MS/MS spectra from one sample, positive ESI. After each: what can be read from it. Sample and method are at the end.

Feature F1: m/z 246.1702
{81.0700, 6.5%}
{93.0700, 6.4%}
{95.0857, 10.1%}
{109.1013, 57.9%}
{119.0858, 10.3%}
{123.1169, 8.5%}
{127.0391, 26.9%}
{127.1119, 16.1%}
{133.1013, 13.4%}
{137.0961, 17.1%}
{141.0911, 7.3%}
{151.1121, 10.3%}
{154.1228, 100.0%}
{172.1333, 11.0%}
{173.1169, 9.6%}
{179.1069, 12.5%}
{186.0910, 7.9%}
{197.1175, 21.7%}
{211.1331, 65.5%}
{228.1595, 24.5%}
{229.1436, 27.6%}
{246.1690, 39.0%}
Ion formula C12H24NO4+; adduct and structure open. Observed at 6.6 min.
Assigned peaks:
246.1690 C12H24NO4+ (precursor)
229.1436 C12H21O4+ (loss of NH3)
228.1595 C12H22NO3+ (loss of H2O)
211.1331 C12H19O3+ (loss of H2O + NH3)
197.1175 C11H17O3+ (loss of CH7NO)
179.1069 C11H15O2+ (loss of CH9NO2)
173.1169 C9H17O3+ (loss of C3H7NO)
172.1333 C9H18NO2+ (loss of C3H6O2)
154.1228 C9H16NO+ (loss of C3H8O3)
151.1121 C10H15O+ (loss of C2H9NO3)
141.0911 C8H13O2+ (loss of C4H11NO2)
137.0961 C9H13O+ (loss of C3H11NO3)
133.1013 C10H13+ (loss of C2H11NO4)
127.1119 C8H15O+ (loss of C4H9NO3)
127.0391 C6H7O3+ (loss of C6H17NO)
123.1169 C9H15+ (loss of C3H9NO4)
119.0858 C9H11+ (loss of C3H13NO4)
109.1013 C8H13+ (loss of C4H11NO4)
95.0857 C7H11+ (loss of C5H13NO4)
93.0700 C7H9+ (loss of C5H15NO4)
81.0700 C6H9+ (loss of C6H15NO4)

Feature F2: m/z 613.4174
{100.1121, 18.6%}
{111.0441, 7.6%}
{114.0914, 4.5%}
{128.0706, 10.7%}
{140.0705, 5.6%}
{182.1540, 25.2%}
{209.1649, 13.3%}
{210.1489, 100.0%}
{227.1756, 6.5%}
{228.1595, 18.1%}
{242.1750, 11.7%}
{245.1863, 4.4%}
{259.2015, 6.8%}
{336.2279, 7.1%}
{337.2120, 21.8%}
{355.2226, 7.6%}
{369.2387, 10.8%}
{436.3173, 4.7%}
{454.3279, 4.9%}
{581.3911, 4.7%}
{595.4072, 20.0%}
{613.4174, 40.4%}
Likely formula C31H56N4O8 ([M+H]+, ion C31H57N4O8+). Class: Fatty Acyls. Observed at 6.0 min.
Assigned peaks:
613.4174 C31H57N4O8+ (precursor)
595.4072 C31H55N4O7+ (loss of H2O)
581.3911 C30H53N4O7+ (loss of CH4O)
454.3279 C24H44N3O5+ (loss of C7H13NO3)
436.3173 C24H42N3O4+ (loss of C7H15NO4)
369.2387 C19H33N2O5+
355.2226 C18H31N2O5+
337.2120 C18H29N2O4+
336.2279 C18H30N3O3+
259.2015 C13H27N2O3+
245.1863 C12H25N2O3+
242.1750 C13H24NO3+
228.1595 C12H22NO3+
227.1756 C12H23N2O2+
210.1489 C12H20NO2+
209.1649 C12H21N2O+
182.1540 C11H20NO+
140.0705 C7H10NO2+
128.0706 C6H10NO2+
114.0914 C6H12NO+
111.0441 C6H7O2+
100.1121 C6H14N+

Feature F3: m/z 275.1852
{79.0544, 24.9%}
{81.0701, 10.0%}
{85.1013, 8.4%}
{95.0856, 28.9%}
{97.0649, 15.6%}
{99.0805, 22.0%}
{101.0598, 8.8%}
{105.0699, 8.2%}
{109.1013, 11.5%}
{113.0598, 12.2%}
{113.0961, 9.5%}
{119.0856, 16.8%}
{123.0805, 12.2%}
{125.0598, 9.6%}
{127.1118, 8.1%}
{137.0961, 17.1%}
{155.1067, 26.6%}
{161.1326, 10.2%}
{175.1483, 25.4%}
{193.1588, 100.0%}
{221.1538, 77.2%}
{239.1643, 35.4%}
Likely formula C14H26O5 ([M+H]+, ion C14H27O5+). Observed at 6.0 min.
Assigned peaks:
239.1643 C14H23O3+ (loss of 2 H2O)
221.1538 C14H21O2+ (loss of 3 H2O)
193.1588 C13H21O+ (loss of CH6O4)
175.1483 C13H19+ (loss of CH8O5)
161.1326 C12H17+ (loss of C2H10O5)
155.1067 C9H15O2+ (loss of C5H12O3)
137.0961 C9H13O+ (loss of C5H14O4)
127.1118 C8H15O+ (loss of C6H12O4)
125.0598 C7H9O2+ (loss of C7H18O3)
123.0805 C8H11O+ (loss of C6H16O4)
119.0856 C9H11+ (loss of C5H16O5)
113.0961 C7H13O+ (loss of C7H14O4)
113.0598 C6H9O2+ (loss of C8H18O3)
109.1013 C8H13+ (loss of C6H14O5)
105.0699 C8H9+ (loss of C6H18O5)
101.0598 C5H9O2+ (loss of C9H18O3)
99.0805 C6H11O+ (loss of C8H16O4)
97.0649 C6H9O+ (loss of C8H18O4)
95.0856 C7H11+ (loss of C7H16O5)
85.1013 C6H13+ (loss of C8H14O5)
81.0701 C6H9+ (loss of C8H18O5)
79.0544 C6H7+ (loss of C8H20O5)

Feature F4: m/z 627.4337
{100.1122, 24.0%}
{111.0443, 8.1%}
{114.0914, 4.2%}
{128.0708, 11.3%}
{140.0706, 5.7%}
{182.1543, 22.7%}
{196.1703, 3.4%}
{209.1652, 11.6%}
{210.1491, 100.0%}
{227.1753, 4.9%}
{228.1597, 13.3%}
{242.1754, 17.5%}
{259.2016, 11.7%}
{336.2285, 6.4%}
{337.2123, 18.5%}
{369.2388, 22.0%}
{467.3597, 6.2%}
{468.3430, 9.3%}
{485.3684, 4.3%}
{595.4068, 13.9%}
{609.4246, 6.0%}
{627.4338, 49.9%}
Likely formula C32H58N4O8 ([M+H]+, ion C32H59N4O8+). Class: Fatty Acyls. Observed at 6.7 min.
Assigned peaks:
627.4338 C32H59N4O8+ (precursor)
609.4246 C32H57N4O7+ (loss of H2O)
595.4068 C31H55N4O7+ (loss of CH4O)
485.3684 C25H49N4O5+ (loss of C7H10O3)
468.3430 C25H46N3O5+ (loss of C7H13NO3)
369.2388 C19H33N2O5+
337.2123 C18H29N2O4+
336.2285 C18H30N3O3+
259.2016 C13H27N2O3+
242.1754 C13H24NO3+
228.1597 C12H22NO3+
227.1753 C12H23N2O2+
210.1491 C12H20NO2+
209.1652 C12H21N2O+
182.1543 C11H20NO+
140.0706 C7H10NO2+
128.0708 C6H10NO2+
114.0914 C6H12NO+
111.0443 C6H7O2+
100.1122 C6H14N+

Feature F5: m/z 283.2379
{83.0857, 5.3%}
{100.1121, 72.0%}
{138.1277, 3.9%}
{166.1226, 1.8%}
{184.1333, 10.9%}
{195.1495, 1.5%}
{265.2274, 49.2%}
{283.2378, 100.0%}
Ion formula C16H31N2O2+; adduct and structure open. Observed at 5.5 min.
Assigned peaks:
283.2378 C16H31N2O2+ (precursor)
265.2274 C16H29N2O+ (loss of H2O)
184.1333 C10H18NO2+ (loss of C6H13N)
138.1277 C9H16N+ (loss of C7H15NO2)
100.1121 C6H14N+ (loss of C10H17NO2)
83.0857 C6H11+

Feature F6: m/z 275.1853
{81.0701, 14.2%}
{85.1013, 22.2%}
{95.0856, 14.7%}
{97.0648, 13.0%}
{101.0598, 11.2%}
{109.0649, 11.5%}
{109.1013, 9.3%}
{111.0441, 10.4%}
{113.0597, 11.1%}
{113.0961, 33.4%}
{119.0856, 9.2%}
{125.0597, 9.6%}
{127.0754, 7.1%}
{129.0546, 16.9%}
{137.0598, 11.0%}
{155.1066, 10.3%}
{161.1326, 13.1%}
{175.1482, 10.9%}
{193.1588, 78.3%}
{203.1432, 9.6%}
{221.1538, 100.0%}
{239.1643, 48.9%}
Likely formula C14H26O5 ([M+H]+, ion C14H27O5+). Observed at 6.5 min.
Assigned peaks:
239.1643 C14H23O3+ (loss of 2 H2O)
221.1538 C14H21O2+ (loss of 3 H2O)
203.1432 C14H19O+ (loss of H8O4)
193.1588 C13H21O+ (loss of CH6O4)
175.1482 C13H19+ (loss of CH8O5)
161.1326 C12H17+ (loss of C2H10O5)
155.1066 C9H15O2+ (loss of C5H12O3)
137.0598 C8H9O2+ (loss of C6H18O3)
129.0546 C6H9O3+ (loss of C8H18O2)
127.0754 C7H11O2+ (loss of C7H16O3)
125.0597 C7H9O2+ (loss of C7H18O3)
119.0856 C9H11+ (loss of C5H16O5)
113.0961 C7H13O+ (loss of C7H14O4)
113.0597 C6H9O2+ (loss of C8H18O3)
111.0441 C6H7O2+ (loss of C8H20O3)
109.1013 C8H13+ (loss of C6H14O5)
109.0649 C7H9O+ (loss of C7H18O4)
101.0598 C5H9O2+ (loss of C9H18O3)
97.0648 C6H9O+ (loss of C8H18O4)
95.0856 C7H11+ (loss of C7H16O5)
85.1013 C6H13+ (loss of C8H14O5)
81.0701 C6H9+ (loss of C8H18O5)

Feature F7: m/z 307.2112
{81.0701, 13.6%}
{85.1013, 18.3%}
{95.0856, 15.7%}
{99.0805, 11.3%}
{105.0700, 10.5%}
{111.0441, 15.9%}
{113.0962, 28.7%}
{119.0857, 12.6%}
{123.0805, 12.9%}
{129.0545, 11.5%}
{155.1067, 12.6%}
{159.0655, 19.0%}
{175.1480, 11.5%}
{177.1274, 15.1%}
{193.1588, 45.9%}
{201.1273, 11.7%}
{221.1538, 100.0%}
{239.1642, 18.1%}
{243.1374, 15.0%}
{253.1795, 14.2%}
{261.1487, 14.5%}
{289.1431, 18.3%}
Ion formula C15H31O6+; adduct and structure open. This ion alone may not settle the call. Observed at 6.0 min.
Assigned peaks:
253.1795 C15H25O3+ (loss of 3 H2O)
239.1642 C14H23O3+ (loss of CH8O3)
221.1538 C14H21O2+ (loss of CH10O4)
193.1588 C13H21O+ (loss of C2H10O5)
177.1274 C12H17O+ (loss of C3H14O5)
175.1480 C13H19+ (loss of C2H12O6)
159.0655 C7H11O4+ (loss of C8H20O2)
155.1067 C9H15O2+ (loss of C6H16O4)
129.0545 C6H9O3+ (loss of C9H22O3)
123.0805 C8H11O+ (loss of C7H20O5)
119.0857 C9H11+ (loss of C6H20O6)
113.0962 C7H13O+ (loss of C8H18O5)
111.0441 C6H7O2+ (loss of C9H24O4)
105.0700 C8H9+
99.0805 C6H11O+
95.0856 C7H11+
85.1013 C6H13+
81.0701 C6H9+

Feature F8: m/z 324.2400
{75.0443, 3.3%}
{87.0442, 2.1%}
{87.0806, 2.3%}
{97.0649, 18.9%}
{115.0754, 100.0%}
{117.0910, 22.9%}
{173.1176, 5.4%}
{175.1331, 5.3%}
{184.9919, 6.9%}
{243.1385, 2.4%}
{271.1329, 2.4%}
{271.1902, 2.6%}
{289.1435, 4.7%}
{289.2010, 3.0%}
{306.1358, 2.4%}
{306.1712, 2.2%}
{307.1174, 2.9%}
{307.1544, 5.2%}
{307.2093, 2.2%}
Likely formula C15H30O6 ([M+NH4]+, ion C15H34NO6+). Observed at 5.5 min.
Assigned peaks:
175.1331 C9H19O3+ (loss of C6H15NO3)
173.1176 C9H17O3+ (loss of C6H17NO3)
117.0910 C6H13O2+
115.0754 C6H11O2+
97.0649 C6H9O+

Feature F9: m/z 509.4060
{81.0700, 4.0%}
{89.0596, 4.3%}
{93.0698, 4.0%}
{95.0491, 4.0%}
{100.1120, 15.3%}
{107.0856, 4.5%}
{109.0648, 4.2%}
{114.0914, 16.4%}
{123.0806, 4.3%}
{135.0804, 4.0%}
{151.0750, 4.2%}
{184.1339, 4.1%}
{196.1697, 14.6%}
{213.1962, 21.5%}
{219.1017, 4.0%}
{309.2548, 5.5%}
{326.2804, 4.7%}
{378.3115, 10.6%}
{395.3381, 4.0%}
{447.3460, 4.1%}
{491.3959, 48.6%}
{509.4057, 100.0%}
Ion formula probably C28H53N4O4+. Observed at 6.2 min.
Assigned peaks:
509.4057 C28H53N4O4+ (precursor)
491.3959 C28H51N4O3+ (loss of H2O)
395.3381 C22H43N4O2+ (loss of C6H10O2)
378.3115 C22H40N3O2+ (loss of C6H13NO2)
326.2804 C18H36N3O2+ (loss of C10H17NO2)
309.2548 C18H33N2O2+
219.1017 C13H15O3+
213.1962 C12H25N2O+
196.1697 C12H22NO+
184.1339 C10H18NO2+
151.0750 C9H11O2+
135.0804 C9H11O+
123.0806 C8H11O+
114.0914 C6H12NO+
109.0648 C7H9O+
107.0856 C8H11+
100.1120 C6H14N+
95.0491 C6H7O+
93.0698 C7H9+
81.0700 C6H9+

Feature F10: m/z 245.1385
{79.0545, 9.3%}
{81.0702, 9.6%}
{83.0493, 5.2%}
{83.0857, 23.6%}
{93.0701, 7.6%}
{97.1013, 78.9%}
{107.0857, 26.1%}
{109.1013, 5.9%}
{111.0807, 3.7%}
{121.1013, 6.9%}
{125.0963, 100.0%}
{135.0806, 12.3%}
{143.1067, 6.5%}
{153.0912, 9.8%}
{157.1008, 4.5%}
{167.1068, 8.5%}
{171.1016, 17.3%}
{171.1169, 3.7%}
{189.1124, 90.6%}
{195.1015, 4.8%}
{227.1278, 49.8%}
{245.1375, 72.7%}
Level 3: related to the [M+H]+ ion of Diethyl 2-methyl-3-oxosuccinate, CCOC(=O)C(=O)C(C)C(=O)OCC, with +C3H6 (+42.0470 Da). Likely C12H20O5, observed as [M+H]+. The scaffold is a hypothesis. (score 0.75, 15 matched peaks). Observed at 6.4 min.
Assigned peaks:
245.1375 C12H21O5+ (precursor)
189.1124 C9H17O4+ (loss of C3H4O)
171.1016 C9H15O3+ (loss of C3H6O2)
153.0912 C9H13O2+ (loss of C3H8O3)
135.0806 C9H11O+ (loss of C3H10O4)
125.0963 C8H13O+ (loss of C4H8O4)
121.1013 C9H13+ (loss of C3H8O5)
111.0807 C7H11O+ (loss of C5H10O4)
109.1013 C8H13+ (loss of C4H8O5)
107.0857 C8H11+ (loss of C4H10O5)
97.1013 C7H13+ (loss of C5H8O5)
93.0701 C7H9+ (loss of C5H12O5)
83.0857 C6H11+ (loss of C6H10O5)
81.0702 C6H9+ (loss of C6H12O5)
79.0545 C6H7+ (loss of C6H14O5)

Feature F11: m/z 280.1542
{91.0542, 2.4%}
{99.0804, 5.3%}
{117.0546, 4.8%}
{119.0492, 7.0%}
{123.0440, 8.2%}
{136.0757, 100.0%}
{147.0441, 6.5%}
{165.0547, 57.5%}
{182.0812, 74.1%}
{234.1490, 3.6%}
C15H21NO4, [M+H]+, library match (level 2). SMILES C(CCCC)C(=O)NC(Cc1ccc(O)cc1)C(=O)O No standard was run, so an isomer is possible. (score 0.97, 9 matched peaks). Observed at 6.0 min.
Assigned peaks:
234.1490 C14H20NO2+ (loss of CH2O2)
182.0812 C9H12NO3+ (loss of C6H10O)
165.0547 C9H9O3+ from *C(Cc1ccc(O)cc1)C(=O)O
147.0441 C9H7O2+ (loss of C6H15NO2)
136.0757 C8H10NO+ tyrosine immonium
123.0440 C7H7O2+ (loss of C8H15NO2)
119.0492 C8H7O+ (loss of C7H15NO3)
99.0804 C6H11O+ (loss of C9H11NO3)
91.0542 C7H7+ benzyl/tropylium

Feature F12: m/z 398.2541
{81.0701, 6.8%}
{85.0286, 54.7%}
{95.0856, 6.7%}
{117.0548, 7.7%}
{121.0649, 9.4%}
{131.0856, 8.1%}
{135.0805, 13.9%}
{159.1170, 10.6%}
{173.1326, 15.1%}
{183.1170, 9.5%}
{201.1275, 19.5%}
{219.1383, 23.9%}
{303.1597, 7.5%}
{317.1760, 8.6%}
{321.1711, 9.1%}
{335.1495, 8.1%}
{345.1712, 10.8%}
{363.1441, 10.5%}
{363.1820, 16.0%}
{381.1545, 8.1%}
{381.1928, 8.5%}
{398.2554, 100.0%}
Level 3: CAR 14:3;O2 | C21H35NO6 | [M+H]+. Observed at 6.7 min.
Assigned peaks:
398.2554 C21H36NO6+ (precursor)
321.1711 C18H25O5+ (loss of C3H11NO)
317.1760 C19H25O4+ (loss of C2H11NO2)
303.1597 C18H23O4+ (loss of C3H13NO2)
219.1383 C14H19O2+ (loss of C7H17NO4)
201.1275 C14H17O+ (loss of C7H19NO5)
183.1170 C14H15+
173.1326 C13H17+
159.1170 C12H15+
135.0805 C9H11O+
131.0856 C10H11+
121.0649 C8H9O+
117.0548 C5H9O3+
95.0856 C7H11+
85.0286 C4H5O2+
81.0701 C6H9+

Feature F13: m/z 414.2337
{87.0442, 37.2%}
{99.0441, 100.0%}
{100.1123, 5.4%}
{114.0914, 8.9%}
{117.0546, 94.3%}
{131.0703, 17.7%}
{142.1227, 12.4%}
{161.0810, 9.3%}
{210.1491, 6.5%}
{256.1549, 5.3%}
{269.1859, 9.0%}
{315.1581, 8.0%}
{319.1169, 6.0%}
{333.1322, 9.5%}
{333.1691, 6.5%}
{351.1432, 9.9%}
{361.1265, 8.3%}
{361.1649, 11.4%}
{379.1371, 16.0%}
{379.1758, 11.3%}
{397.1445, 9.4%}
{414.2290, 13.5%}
Likely formula C17H32O10 ([M+NH4]+, ion C17H36NO10+). Class: Carboxylic acids and derivatives. Observed at 5.4 min.
Ranked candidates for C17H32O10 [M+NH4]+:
COC(=O)CCOCCOCCOCCOCCOCCOCCC(=O)O, p=22%
COC(=O)CCOCCOCCOCCOCCOCCOCC(=O)OC, p=10%
not listed, p=68%
Assigned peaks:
414.2290 C17H36NO10+ (precursor)
210.1491 C12H20NO2+
161.0810 C7H13O4+
131.0703 C6H11O3+
117.0546 C5H9O3+
99.0441 C5H7O2+
87.0442 C4H7O2+

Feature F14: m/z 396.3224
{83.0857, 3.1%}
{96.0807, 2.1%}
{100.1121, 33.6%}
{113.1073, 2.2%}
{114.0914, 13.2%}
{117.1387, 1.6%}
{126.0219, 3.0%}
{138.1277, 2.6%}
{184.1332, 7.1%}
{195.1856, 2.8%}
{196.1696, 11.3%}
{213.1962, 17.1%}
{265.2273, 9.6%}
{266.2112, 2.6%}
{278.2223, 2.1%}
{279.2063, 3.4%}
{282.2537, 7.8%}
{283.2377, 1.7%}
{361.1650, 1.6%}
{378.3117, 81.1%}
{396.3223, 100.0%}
Likely formula C22H41N3O3 ([M+H]+, ion C22H42N3O3+). Observed at 5.9 min.
Assigned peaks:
396.3223 C22H42N3O3+ (precursor)
378.3117 C22H40N3O2+ (loss of H2O)
282.2537 C16H32N3O+ (loss of C6H10O2)
279.2063 C16H27N2O2+ (loss of C6H15NO)
265.2273 C16H29N2O+ (loss of C6H13NO2)
213.1962 C12H25N2O+ (loss of C10H17NO2)
196.1696 C12H22NO+
184.1332 C10H18NO2+
114.0914 C6H12NO+
100.1121 C6H14N+

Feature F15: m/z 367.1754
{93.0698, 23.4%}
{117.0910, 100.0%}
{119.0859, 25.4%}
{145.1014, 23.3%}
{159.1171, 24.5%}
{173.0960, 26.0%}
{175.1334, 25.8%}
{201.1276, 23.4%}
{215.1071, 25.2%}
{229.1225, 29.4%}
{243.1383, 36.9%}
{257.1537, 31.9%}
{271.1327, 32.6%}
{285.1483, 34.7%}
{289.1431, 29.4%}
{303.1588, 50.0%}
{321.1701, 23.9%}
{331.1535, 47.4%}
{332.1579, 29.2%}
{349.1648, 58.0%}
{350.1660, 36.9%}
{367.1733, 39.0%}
Ion formula C19H27O7+; adduct and structure open. Observed at 6.2 min.
Assigned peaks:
367.1733 C19H27O7+ (precursor)
349.1648 C19H25O6+ (loss of H2O)
331.1535 C19H23O5+ (loss of 2 H2O)
321.1701 C18H25O5+ (loss of CH2O2)
303.1588 C18H23O4+ (loss of CH2O2 + H2O)
289.1431 C17H21O4+ (loss of C2H6O3)
285.1483 C18H21O3+ (loss of CH6O4)
271.1327 C17H19O3+ (loss of C2H8O4)
257.1537 C17H21O2+ (loss of C2H6O5)
243.1383 C16H19O2+ (loss of C3H8O5)
229.1225 C15H17O2+ (loss of C4H10O5)
215.1071 C14H15O2+ (loss of C5H12O5)
201.1276 C14H17O+ (loss of C5H10O6)
175.1334 C9H19O3+ (loss of C10H8O4)
173.0960 C12H13O+ (loss of C7H14O6)
159.1171 C12H15+
145.1014 C11H13+
119.0859 C9H11+
117.0910 C6H13O2+
93.0698 C7H9+

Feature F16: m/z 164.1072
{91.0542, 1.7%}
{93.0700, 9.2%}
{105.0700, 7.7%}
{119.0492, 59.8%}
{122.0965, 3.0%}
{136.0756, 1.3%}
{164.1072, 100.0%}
Ion formula C10H14NO+; adduct and structure open. Class: Benzene and substituted derivatives. Observed at 5.9 min.
Assigned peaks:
164.1072 C10H14NO+ (precursor)
122.0965 C8H12N+ (loss of C2H2O)
119.0492 C8H7O+ (loss of C2H7N)
105.0700 C8H9+ (loss of C2H5NO)
93.0700 C7H9+ (loss of C3H5NO)

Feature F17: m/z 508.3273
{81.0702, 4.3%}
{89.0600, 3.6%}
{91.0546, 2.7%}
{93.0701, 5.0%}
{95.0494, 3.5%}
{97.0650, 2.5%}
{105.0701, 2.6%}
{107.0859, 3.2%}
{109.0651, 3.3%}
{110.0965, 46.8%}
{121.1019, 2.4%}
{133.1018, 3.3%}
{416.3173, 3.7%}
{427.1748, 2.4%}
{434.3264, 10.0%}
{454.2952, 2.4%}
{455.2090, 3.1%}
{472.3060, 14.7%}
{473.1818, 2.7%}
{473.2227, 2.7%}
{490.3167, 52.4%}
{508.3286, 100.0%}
Ion formula C28H46NO7+; adduct and structure open. Observed at 6.3 min.
Assigned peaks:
508.3286 C28H46NO7+ (precursor)
490.3167 C28H44NO6+ (loss of H2O)
472.3060 C28H42NO5+ (loss of 2 H2O)
454.2952 C28H40NO4+ (loss of 3 H2O)
434.3264 C26H44NO4+ (loss of C2H2O3)
416.3173 C26H42NO3+ (loss of C2H4O4)
133.1018 C10H13+
121.1019 C9H13+
110.0965 C7H12N+
109.0651 C7H9O+
107.0859 C8H11+
105.0701 C8H9+
97.0650 C6H9O+
95.0494 C6H7O+
93.0701 C7H9+
91.0546 C7H7+
81.0702 C6H9+

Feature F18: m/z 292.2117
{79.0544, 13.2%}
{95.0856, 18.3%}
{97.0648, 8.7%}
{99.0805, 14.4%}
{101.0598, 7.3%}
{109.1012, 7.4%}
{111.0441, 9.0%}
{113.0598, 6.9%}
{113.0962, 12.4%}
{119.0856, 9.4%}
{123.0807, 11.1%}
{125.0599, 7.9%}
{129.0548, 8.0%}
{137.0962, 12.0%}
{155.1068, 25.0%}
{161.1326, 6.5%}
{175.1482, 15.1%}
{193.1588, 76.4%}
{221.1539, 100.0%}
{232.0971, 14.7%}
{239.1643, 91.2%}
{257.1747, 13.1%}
Likely formula C14H26O5 ([M+NH4]+, ion C14H30NO5+). Observed at 6.0 min.
Assigned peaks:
257.1747 C14H25O4+ (loss of H2O + NH3)
239.1643 C14H23O3+ (loss of 2 H2O + NH3)
221.1539 C14H21O2+ (loss of H9NO3)
193.1588 C13H21O+ (loss of CH9NO4)
175.1482 C13H19+ (loss of CH11NO5)
161.1326 C12H17+ (loss of C2H13NO5)
155.1068 C9H15O2+ (loss of C5H15NO3)
137.0962 C9H13O+ (loss of C5H17NO4)
129.0548 C6H9O3+ (loss of C8H21NO2)
125.0599 C7H9O2+ (loss of C7H21NO3)
123.0807 C8H11O+ (loss of C6H19NO4)
119.0856 C9H11+ (loss of C5H19NO5)
113.0962 C7H13O+ (loss of C7H17NO4)
113.0598 C6H9O2+ (loss of C8H21NO3)
111.0441 C6H7O2+ (loss of C8H23NO3)
109.1012 C8H13+ (loss of C6H17NO5)
101.0598 C5H9O2+ (loss of C9H21NO3)
99.0805 C6H11O+ (loss of C8H19NO4)
97.0648 C6H9O+ (loss of C8H21NO4)
95.0856 C7H11+ (loss of C7H19NO5)
79.0544 C6H7+

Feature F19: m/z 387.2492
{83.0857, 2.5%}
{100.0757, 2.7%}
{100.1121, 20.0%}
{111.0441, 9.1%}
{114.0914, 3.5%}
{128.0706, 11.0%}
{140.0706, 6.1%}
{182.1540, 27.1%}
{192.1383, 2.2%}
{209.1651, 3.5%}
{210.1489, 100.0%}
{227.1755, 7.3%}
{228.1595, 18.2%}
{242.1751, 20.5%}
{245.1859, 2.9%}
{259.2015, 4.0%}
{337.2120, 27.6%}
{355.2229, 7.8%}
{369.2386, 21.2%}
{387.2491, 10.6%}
Likely formula C19H34N2O6 ([M+H]+, ion C19H35N2O6+). Observed at 5.4 min.
Assigned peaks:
387.2491 C19H35N2O6+ (precursor)
369.2386 C19H33N2O5+ (loss of H2O)
355.2229 C18H31N2O5+ (loss of CH4O)
337.2120 C18H29N2O4+ (loss of CH6O2)
259.2015 C13H27N2O3+ (loss of C6H8O3)
242.1751 C13H24NO3+ (loss of C6H11NO3)
228.1595 C12H22NO3+ (loss of C7H13NO3)
227.1755 C12H23N2O2+ (loss of C7H12O4)
210.1489 C12H20NO2+ (loss of C7H15NO4)
182.1540 C11H20NO+
140.0706 C7H10NO2+
128.0706 C6H10NO2+
111.0441 C6H7O2+
100.1121 C6H14N+

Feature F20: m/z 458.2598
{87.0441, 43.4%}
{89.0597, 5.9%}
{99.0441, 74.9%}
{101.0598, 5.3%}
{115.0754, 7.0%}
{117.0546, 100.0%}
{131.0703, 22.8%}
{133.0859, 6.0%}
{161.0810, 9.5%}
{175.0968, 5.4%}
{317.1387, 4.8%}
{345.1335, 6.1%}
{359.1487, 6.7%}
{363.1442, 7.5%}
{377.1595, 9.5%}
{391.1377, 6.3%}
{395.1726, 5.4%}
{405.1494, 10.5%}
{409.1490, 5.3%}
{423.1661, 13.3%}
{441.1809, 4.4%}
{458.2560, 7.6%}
Likely formula C19H36O11 ([M+NH4]+, ion C19H40NO11+). Class: Carboxylic acids and derivatives. Observed at 5.6 min.
Ranked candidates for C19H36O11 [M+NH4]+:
COC(=O)CCOCCOCCOCCOCCOCCOCCOCCC(=O)O, p=22%
COC(=O)CCOCCOCCOCCOCCOCCOCCOCC(=O)OC, p=14%
not listed, p=64%
Assigned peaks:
458.2560 C19H40NO11+ (precursor)
175.0968 C8H15O4+
161.0810 C7H13O4+
133.0859 C6H13O3+
131.0703 C6H11O3+
117.0546 C5H9O3+
115.0754 C6H11O2+
101.0598 C5H9O2+
99.0441 C5H7O2+
89.0597 C4H9O2+
87.0441 C4H7O2+

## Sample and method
Source given for the study: environmental samples
MS platform: Q Exactive
Material: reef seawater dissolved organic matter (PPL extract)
Extract: solid-phase extraction (PPL)
Setting: coral reef, Moorea
Title: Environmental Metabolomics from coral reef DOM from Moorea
